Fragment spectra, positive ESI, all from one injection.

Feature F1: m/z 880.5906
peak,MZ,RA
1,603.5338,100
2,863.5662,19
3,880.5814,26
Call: Likely formula C45H83O13P ([M+NH4]+, ion C45H87NO13P+). Likely class: Glycerophospholipids. Estimated probability 1.00. RT 359 s.
Peaks:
880.5814 precursor
863.5662 C45H84O13P+ (loss of NH3)
603.5338 C39H71O4+

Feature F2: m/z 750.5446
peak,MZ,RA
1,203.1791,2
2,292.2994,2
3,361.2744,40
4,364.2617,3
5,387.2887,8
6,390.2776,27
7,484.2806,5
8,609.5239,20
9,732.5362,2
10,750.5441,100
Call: Likely formula C43H76NO7P ([M+H]+, ion C43H77NO7P+). Estimated probability 0.99. RT 406 s.
Peaks:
750.5441 precursor
732.5362 C43H75NO6P+ (loss of H2O)
609.5239 C41H69O3+
484.2806 C25H43NO6P+
387.2887 C25H39O3+
361.2744 C23H37O3+
292.2994 C20H38N+
203.1791 C15H23+

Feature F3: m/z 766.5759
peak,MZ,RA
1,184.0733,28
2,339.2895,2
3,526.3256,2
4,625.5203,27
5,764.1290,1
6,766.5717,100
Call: [M+H]+ of PC O-36:5, C44H80NO7P (rule-based lipid annotation). Sum composition; the individual chains are not resolved. RT 386 s.
Peaks:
766.5717 precursor
625.5203 C41H69O4+
526.3256 C28H49NO6P+
339.2895 C21H39O3+
184.0733 C5H15NO4P+

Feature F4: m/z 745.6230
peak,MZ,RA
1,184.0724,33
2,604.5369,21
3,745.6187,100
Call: SM 37:1;O2, C42H85N2O6P, [M+H]+; sphingomyelin by its class-specific fragments. RT 411 s.
Peaks:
745.6187 precursor
184.0724 C5H15NO4P+

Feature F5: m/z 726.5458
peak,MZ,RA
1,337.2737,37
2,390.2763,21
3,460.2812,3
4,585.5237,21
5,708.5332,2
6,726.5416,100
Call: Lipid PE O-36:4 (C41H76NO7P, [M+H]+); chains and positions are not fixed. Estimated probability 0.99. RT 408 s.
Peaks:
726.5416 precursor
708.5332 C41H75NO6P+ (loss of H2O)
585.5237 C39H69O3+
460.2812 C23H43NO6P+
337.2737 C21H37O3+

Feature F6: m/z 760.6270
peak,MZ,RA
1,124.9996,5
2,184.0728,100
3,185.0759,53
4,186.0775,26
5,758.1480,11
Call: Lipid: PC O-35:1 (C43H86NO7P, [M+H]+). RT 375 s.
Peaks:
184.0728 C5H15NO4P+
124.9996 C2H6O4P+

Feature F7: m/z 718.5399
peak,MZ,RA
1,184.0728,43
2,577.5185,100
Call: The ion is C39H77NO8P+. Estimated probability 0.99. RT 408 s.
Peaks:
577.5185 C37H69O4+
184.0728 C5H15NO4P+

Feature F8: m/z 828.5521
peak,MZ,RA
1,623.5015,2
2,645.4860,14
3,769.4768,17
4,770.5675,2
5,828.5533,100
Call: Likely formula C46H80NO8P ([M+Na]+, ion C46H80NNaO8P+). Likely class: Glycerophospholipids. Estimated probability 0.92. RT 366 s.
Peaks:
828.5533 precursor
769.4768 C43H71NaO8P+ (loss of C3H9N)

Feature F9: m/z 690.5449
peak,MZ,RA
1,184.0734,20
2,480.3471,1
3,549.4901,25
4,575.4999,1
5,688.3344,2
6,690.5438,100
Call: ether phosphatidylcholine; PC O-30:1; C38H76NO7P; [M+H]+. RT 375 s.
Peaks:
690.5438 precursor
575.4999 C37H67O4+
549.4901 C35H65O4+
480.3471 C24H51NO6P+
184.0734 C5H15NO4P+

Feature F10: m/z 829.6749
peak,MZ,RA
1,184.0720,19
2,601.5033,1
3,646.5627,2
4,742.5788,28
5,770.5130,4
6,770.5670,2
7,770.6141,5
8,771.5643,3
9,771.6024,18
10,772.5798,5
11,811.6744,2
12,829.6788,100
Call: Unknown. RT 392 s.

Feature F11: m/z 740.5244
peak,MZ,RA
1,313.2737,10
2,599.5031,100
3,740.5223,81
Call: The ion is C41H75NO8P+. Estimated probability 1.00. RT 383 s.
Peaks:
740.5223 precursor
599.5031 C39H67O4+
313.2737 C19H37O3+

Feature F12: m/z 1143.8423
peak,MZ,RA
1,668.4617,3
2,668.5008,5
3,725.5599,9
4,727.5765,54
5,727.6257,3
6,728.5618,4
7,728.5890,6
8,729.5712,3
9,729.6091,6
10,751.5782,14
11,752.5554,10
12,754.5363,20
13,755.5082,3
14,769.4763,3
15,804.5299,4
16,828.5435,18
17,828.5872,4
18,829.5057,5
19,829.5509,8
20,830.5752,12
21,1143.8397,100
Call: No confident match or formula. RT 362 s.

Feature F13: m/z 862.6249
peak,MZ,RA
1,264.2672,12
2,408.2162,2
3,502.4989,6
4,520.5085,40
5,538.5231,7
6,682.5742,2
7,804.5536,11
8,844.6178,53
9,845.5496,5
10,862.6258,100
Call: [M+H]+ of C46H87NO13. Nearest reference: Hex2Cer 18:1;O2/16:0; the fit is partial. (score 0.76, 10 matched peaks). RT 357 s.
Peaks:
862.6258 precursor
844.6178 C46H86NO12+ (loss of H2O)
520.5085 C34H66NO2+
502.4989 C34H64NO+
264.2672 C18H34N+

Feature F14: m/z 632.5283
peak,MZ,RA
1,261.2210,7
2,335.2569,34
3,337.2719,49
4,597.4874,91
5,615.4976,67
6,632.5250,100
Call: Fragments are those of a diacylglycerol. Mass fits DG 18:2_18:3, C39H66O5, as [M+NH4]+. RT 416 s.
Peaks:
632.5250 precursor
615.4976 C39H67O5+ (loss of NH3)
597.4874 C39H65O4+ (loss of H2O + NH3)
337.2719 C21H37O3+
335.2569 C21H35O3+
261.2210 C18H29O+

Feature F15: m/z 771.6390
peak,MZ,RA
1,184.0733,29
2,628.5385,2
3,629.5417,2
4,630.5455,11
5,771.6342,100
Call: sphingomyelin; SM 39:2;O2; C44H87N2O6P; [M+H]+. RT 416 s.
Peaks:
771.6342 precursor
184.0733 C5H15NO4P+

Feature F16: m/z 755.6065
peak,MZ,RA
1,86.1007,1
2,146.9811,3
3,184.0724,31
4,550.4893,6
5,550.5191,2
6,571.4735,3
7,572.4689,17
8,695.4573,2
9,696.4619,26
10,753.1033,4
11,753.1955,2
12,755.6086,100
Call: Likely formula C43H83N2O6P ([M+H]+, ion C43H84N2O6P+). Likely class: Sphingolipids. Estimated probability 0.95. RT 363 s.
Peaks:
755.6086 precursor
550.5191 C35H68NO3+
184.0724 C5H15NO4P+

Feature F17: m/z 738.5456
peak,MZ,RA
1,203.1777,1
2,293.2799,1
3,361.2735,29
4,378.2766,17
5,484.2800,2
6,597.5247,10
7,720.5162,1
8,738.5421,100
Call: Likely formula C42H76NO7P ([M+H]+, ion C42H77NO7P+). Estimated probability 0.99. RT 416 s.
Peaks:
738.5421 precursor
597.5247 C40H69O3+
484.2800 C25H43NO6P+
361.2735 C23H37O3+

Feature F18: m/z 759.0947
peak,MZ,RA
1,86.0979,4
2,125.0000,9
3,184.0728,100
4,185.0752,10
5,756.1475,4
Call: No confident match or formula. RT 373 s.

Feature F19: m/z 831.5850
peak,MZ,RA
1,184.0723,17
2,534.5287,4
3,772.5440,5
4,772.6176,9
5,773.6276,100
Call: Unassigned. RT 425 s.

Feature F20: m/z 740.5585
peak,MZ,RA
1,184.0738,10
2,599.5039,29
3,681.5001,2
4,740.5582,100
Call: The ion is C42H79NO7P+. Estimated probability 0.91. RT 358 s.
Peaks:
740.5582 precursor
599.5039 C39H67O4+
184.0738 C5H15NO4P+

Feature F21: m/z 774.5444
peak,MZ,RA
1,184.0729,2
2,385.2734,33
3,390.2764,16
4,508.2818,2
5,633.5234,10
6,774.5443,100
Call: The ion is C45H77NO7P+. Estimated probability 1.00. RT 400 s.
Peaks:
774.5443 precursor
633.5234 C43H69O3+
508.2818 C27H43NO6P+
385.2734 C25H37O3+
184.0729 C5H15NO4P+

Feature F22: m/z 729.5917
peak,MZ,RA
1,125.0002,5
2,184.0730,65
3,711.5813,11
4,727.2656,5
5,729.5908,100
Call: sphingomyelin; SM 36:2;O2; C41H81N2O6P; [M+H]+. RT 358 s.
Peaks:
729.5908 precursor
711.5813 C41H80N2O5P+ (loss of H2O)
184.0730 C5H15NO4P+
125.0002 C2H6O4P+

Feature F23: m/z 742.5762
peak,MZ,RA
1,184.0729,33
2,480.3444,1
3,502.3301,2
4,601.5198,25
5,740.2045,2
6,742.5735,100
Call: ether phosphatidylcholine; PC O-34:3; C42H80NO7P; [M+H]+. RT 391 s.
Peaks:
742.5735 precursor
601.5198 C39H69O4+
502.3301 C26H49NO6P+
480.3444 C24H51NO6P+
184.0729 C5H15NO4P+

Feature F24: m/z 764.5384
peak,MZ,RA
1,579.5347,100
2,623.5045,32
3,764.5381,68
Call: Lipid PS 34:0 (C40H78NO10P, [M+H]+); chains and positions are not fixed. Estimated probability 0.99. RT 378 s.
Peaks:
764.5381 precursor
623.5045 C37H70NO4P+•
579.5347 C37H71O4+

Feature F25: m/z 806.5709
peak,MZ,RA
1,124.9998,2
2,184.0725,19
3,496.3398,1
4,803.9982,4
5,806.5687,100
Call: Lipid: PC 38:6 (C46H80NO8P, [M+H]+). Sum composition; the individual chains are not resolved. RT 366 s.
Peaks:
806.5687 precursor
184.0725 C5H15NO4P+
124.9998 C2H6O4P+

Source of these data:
Method: positive mode QTOF
Run type: pooled QC
Study: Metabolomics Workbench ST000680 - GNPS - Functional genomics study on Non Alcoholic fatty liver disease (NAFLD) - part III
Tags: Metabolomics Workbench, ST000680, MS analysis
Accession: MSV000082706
